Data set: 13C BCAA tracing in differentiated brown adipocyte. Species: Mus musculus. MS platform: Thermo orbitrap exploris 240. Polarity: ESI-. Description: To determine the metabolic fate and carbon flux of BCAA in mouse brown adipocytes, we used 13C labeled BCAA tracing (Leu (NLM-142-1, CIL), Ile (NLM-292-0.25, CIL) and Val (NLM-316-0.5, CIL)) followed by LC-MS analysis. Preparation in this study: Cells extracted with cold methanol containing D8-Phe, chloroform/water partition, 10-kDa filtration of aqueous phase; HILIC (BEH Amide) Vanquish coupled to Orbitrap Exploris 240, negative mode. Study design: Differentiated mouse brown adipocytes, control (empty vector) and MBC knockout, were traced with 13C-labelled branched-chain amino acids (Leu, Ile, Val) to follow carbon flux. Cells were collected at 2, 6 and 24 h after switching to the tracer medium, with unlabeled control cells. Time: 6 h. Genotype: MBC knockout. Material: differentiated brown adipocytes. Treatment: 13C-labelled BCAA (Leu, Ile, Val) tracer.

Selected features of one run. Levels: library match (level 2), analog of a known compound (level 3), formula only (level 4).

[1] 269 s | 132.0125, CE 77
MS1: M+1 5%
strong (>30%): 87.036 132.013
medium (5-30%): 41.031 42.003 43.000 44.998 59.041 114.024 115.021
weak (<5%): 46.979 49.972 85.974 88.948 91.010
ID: Unassigned.

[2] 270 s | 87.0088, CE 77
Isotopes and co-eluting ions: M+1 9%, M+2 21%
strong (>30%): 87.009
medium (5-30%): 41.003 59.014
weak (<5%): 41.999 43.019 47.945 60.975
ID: The ion is C3H3O3-.
Peak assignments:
  41.003: C2HO- (CH2O2 lost)
  43.019: C2H3O- (CO2 lost)
  59.014: C2H3O2- (CO lost)
  87.009: precursor

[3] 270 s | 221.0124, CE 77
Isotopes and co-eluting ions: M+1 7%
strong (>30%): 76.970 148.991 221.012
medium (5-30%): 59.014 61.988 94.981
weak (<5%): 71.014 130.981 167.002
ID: Formula C7H10O6S ([M-H]-), rings plus double bonds: 3. No structure assigned.
Peak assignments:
  59.014: C2H3O2-
  76.970: CHO2S-
  94.981: CH3O3S-
  130.981: C4H3O3S- (C3H6O3 lost)
  148.991: C4H5O4S- (C3H4O2 lost)
  221.012: precursor

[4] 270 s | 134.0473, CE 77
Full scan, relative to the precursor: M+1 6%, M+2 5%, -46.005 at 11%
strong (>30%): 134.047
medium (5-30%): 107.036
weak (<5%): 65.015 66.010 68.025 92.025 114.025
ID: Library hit: Adenine; C5H5N5; [M-H]-; Nc1ncnc2nc[nH]c12. Class: Organoheterocyclic compounds / Imidazopyrimidines.
Peak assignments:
  65.015: C3HN2- (C2H3N3 lost)
  92.025: C4H2N3- (CH2N2 lost)
  107.036: C4H3N4- (HCN lost)
  134.047: precursor

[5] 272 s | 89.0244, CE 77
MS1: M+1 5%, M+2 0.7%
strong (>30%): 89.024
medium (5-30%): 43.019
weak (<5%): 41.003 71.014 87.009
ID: The ion is C3H5O3-.
Peak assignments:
  41.003: C2HO- (CH4O2 lost)
  43.019: C2H3O- (CH2O2 lost)
  71.014: C3H3O2- (H2O lost)
  89.024: precursor

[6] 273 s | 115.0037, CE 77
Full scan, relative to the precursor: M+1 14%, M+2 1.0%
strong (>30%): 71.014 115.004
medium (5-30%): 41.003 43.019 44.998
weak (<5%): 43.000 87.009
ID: Likely formula C4H4O4 ([M-H]-, ion C4H3O4-).
Ranked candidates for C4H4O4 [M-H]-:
  Fumaric acid, O=C(O)C=CC(=O)O (0.30)
  2-formyl-3-hydroxyprop-2-enoic acid, O=CC(=CO)C(=O)O (0.03)
  O=CC=C(O)C(=O)O (in silico) (0.03)
  not listed (0.64)
Peak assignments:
  41.003: C2HO- (C2H2O3 lost)
  43.019: C2H3O- (C2O3 lost)
  44.998: CHO2- (C3H2O2 lost)
  71.014: C3H3O2- (CO2 lost)
  115.004: precursor

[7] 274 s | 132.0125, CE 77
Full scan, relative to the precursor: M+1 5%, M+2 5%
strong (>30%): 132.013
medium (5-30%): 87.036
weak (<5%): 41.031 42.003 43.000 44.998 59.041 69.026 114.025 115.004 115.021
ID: Unassigned.

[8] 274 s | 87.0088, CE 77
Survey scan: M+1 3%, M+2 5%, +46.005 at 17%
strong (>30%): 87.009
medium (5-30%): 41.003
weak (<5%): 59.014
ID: The ion is C3H3O3-.
Peak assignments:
  41.003: C2HO- (CH2O2 lost)
  59.014: C2H3O2- (CO lost)
  87.009: precursor

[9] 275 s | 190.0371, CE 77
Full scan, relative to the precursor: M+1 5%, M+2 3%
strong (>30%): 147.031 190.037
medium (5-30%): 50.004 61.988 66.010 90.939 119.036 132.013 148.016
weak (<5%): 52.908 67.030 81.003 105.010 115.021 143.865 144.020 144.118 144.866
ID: Likely formula C7H5N5O2 ([M-H]-, ion C7H4N5O2-). Likely class: Pteridines and derivatives.
Ranked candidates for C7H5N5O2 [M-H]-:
  2-amino-4-oxo-1H-pteridine-6-carbaldehyde, Nc1nc(=O)c2nc(C=O)cnc2[nH]1 (0.35)
  7-amino-8H-pyrazino[2,3-e][1,3]diazepine-5,9-dione, Nc1nc(=O)c2nccnc2c(=O)[nH]1 (0.09)
  ADG, NC(=O)C1=C2C(=O)N=C(N)N=C2N=C1 (0.04)
  2-amino-7-methylpteridine-4,6-dione, CC1=NC2=NC(N)=NC(=O)C2=NC1=O (0.04)
  not listed (0.48)
Peak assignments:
  50.004: C3N-
  119.036: C5H3N4- (C2HNO2 lost)
  190.037: precursor

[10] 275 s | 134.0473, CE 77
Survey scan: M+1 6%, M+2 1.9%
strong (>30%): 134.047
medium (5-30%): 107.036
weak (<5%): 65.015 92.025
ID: C5H5N5, seen as [M-H]-; assigned to Adenine, Nc1nc[nH]c2ncnc1-2.
Ranked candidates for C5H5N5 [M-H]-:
  Adenine, Nc1nc[nH]c2ncnc1-2 (0.95)
  not listed (0.05)
Peak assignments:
  65.015: C3HN2- (C2H3N3 lost)
  92.025: C4H2N3- (CH2N2 lost)
  107.036: C4H3N4- (HCN lost)
  134.047: precursor

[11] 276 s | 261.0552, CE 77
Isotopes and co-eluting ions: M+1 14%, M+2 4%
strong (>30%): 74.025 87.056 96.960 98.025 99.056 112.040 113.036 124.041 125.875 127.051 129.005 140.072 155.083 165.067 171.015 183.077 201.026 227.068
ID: The ion is C9H13N2O5S-. Likely class: Carboxylic acids and derivatives.
Peak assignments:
  74.025: C2H4NO2-
  87.056: C3H7N2O-
  96.960: HO4S-
  98.025: C4H4NO2-
  99.056: C4H7N2O-
  112.040: C5H6NO2-
  113.036: C4H5N2O2-
  124.041: C6H6NO2-
  127.051: C5H7N2O2-
  140.072: C7H10NO2-
  155.083: C7H11N2O2-
  165.067: C8H9N2O2- (CH4O3S lost)
  183.077: C8H11N2O3- (CH2O2S lost)
  227.068: C9H11N2O5- (H2S lost)

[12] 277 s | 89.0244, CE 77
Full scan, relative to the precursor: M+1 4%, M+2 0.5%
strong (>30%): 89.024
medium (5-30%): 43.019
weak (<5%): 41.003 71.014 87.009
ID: The ion is C3H5O3-.
Peak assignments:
  41.003: C2HO- (CH4O2 lost)
  43.019: C2H3O- (CH2O2 lost)
  71.014: C3H3O2- (H2O lost)
  89.024: precursor

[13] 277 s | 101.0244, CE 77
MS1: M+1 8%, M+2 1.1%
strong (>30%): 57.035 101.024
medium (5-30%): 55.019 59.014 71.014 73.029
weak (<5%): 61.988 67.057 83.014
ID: The ion is C4H5O3-.
Peak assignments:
  55.019: C3H3O- (CH2O2 lost)
  57.035: C3H5O- (CO2 lost)
  59.014: C2H3O2- (C2H2O lost)
  71.014: C3H3O2- (CH2O lost)
  73.029: C3H5O2- (CO lost)
  83.014: C4H3O2- (H2O lost)
  101.024: precursor

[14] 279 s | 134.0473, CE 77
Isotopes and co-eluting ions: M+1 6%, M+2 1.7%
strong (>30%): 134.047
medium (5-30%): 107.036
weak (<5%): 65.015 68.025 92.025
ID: C5H5N5, seen as [M-H]-; assigned to Adenine, Nc1nc[nH]c2ncnc1-2.
Ranked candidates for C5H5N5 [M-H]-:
  Adenine, Nc1nc[nH]c2ncnc1-2 (0.95)
  not listed (0.05)
Peak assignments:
  65.015: C3HN2- (C2H3N3 lost)
  92.025: C4H2N3- (CH2N2 lost)
  107.036: C4H3N4- (HCN lost)
  134.047: precursor

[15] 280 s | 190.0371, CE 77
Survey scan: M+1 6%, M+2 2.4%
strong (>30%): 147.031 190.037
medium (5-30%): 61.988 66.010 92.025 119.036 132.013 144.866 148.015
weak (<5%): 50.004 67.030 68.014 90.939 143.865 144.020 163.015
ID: Likely formula C7H5N5O2 ([M-H]-, ion C7H4N5O2-). Likely class: Pteridines and derivatives.
Ranked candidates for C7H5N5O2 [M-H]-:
  2-amino-4-oxo-1H-pteridine-6-carbaldehyde, Nc1nc(=O)c2nc(C=O)cnc2[nH]1 (0.35)
  7-amino-8H-pyrazino[2,3-e][1,3]diazepine-5,9-dione, Nc1nc(=O)c2nccnc2c(=O)[nH]1 (0.09)
  ADG, NC(=O)C1=C2C(=O)N=C(N)N=C2N=C1 (0.04)
  2-amino-7-methylpteridine-4,6-dione, CC1=NC2=NC(N)=NC(=O)C2=NC1=O (0.04)
  not listed (0.48)
Peak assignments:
  50.004: C3N-
  92.025: C4H2N3- (C3H2N2O2 lost)
  119.036: C5H3N4- (C2HNO2 lost)
  190.037: precursor

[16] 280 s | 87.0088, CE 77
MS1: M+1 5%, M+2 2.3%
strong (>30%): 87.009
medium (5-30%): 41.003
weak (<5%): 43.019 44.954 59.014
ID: The ion is C3H3O3-.
Peak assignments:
  41.003: C2HO- (CH2O2 lost)
  43.019: C2H3O- (CO2 lost)
  59.014: C2H3O2- (CO lost)
  87.009: precursor

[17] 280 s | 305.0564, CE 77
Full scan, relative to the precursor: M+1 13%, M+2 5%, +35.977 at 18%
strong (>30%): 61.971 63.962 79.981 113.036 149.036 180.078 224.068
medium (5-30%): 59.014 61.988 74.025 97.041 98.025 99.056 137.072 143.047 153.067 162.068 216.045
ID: Tentative composition C9H13N4O6S-.
Peak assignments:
  59.014: C2H3O2-
  74.025: C2H4NO2-
  97.041: C4H5N2O-
  98.025: C4H4NO2-
  99.056: C4H7N2O-
  113.036: C4H5N2O2-
  137.072: C7H9N2O-
  143.047: C5H7N2O3-
  149.036: C7H5N2O2-
  153.067: C7H9N2O2-
  162.068: C8H8N3O-
  180.078: C8H10N3O2-
  216.045: C7H10N3O3S- (C2H3NO3 lost)
  224.068: C9H10N3O4- (H3NO2S lost)

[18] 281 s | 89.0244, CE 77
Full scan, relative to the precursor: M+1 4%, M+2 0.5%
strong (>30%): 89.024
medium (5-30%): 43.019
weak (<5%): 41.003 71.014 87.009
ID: The ion is C3H5O3-.
Peak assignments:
  41.003: C2HO- (CH4O2 lost)
  43.019: C2H3O- (CH2O2 lost)
  89.024: precursor

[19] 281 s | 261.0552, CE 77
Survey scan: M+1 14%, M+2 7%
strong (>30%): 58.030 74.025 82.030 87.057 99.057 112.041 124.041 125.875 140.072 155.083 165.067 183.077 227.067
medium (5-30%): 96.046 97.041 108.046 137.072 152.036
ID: The ion is C9H13N2O5S-. Likely class: Carboxylic acids and derivatives.
Peak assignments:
  58.030: C2H4NO-
  74.025: C2H4NO2-
  82.030: C4H4NO-
  87.057: C3H7N2O-
  96.046: C5H6NO-
  97.041: C4H5N2O-
  99.057: C4H7N2O-
  108.046: C6H6NO-
  112.041: C5H6NO2-
  124.041: C6H6NO2-
  137.072: C7H9N2O-
  140.072: C7H10NO2-
  152.036: C7H6NO3-
  155.083: C7H11N2O2-
  165.067: C8H9N2O2- (CH4O3S lost)
  183.077: C8H11N2O3- (CH2O2S lost)
  227.067: C9H11N2O5- (H2S lost)

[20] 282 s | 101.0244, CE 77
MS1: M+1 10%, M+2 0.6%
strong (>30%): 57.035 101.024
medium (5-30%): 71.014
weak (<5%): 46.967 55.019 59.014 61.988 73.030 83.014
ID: The ion is C4H5O3-.
Peak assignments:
  55.019: C3H3O- (CH2O2 lost)
  57.035: C3H5O- (CO2 lost)
  59.014: C2H3O2- (C2H2O lost)
  71.014: C3H3O2- (CH2O lost)
  73.030: C3H5O2- (CO lost)
  83.014: C4H3O2- (H2O lost)
  101.024: precursor
